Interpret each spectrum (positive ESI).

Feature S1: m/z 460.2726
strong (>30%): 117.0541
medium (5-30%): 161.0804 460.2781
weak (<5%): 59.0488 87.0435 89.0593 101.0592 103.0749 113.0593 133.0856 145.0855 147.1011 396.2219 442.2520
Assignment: Ion C19H42NO11+, likely [M+NH4]+ of C19H38O11; structure open. Retention 7.9 min.
Peaks: m/z 103.0749 C5H11O2+; m/z 117.0541 C5H9O3+; m/z 161.0804 C7H13O4+; m/z 460.2781 precursor
Structure candidates for C19H38O11 [M+NH4]+, most likely first: COC(=O)COCCOCCOCCOCCOCCOCCOCCOCCO (0.17); O=C(O)CCOCCOCCOCCOCCOCCOCCOCCOCCO (0.06); other (0.77)

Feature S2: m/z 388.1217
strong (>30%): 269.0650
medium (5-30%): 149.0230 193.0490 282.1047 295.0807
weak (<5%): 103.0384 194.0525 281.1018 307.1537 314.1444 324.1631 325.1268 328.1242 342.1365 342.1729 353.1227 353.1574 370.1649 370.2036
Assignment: Ion C16H22NO10+, likely [M+NH4]+ of C16H18O10; structure open. Retention 7.8 min.
Peaks: m/z 149.0230 C8H5O3+; m/z 193.0490 C10H9O4+; m/z 269.0650 C12H13O7+; m/z 295.0807 C14H15O7+ (loss of C2H7NO3)

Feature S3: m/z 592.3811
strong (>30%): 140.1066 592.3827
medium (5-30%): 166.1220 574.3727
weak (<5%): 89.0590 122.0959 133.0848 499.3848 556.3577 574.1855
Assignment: Level 4: C33H53NO8 | [M+H]+. Retention 7.9 min.
Peaks: m/z 140.1066 C8H14NO+; m/z 166.1220 C10H16NO+; m/z 574.3727 C33H52NO7+ (loss of H2O); m/z 592.3827 precursor

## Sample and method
Source given for the study: environmental samples
Acquired on: LTQ Orbitrap Elite
Material: bulk seawater dissolved organic matter
Extract: solid phase extraction, PPL 200 mg
Dataset: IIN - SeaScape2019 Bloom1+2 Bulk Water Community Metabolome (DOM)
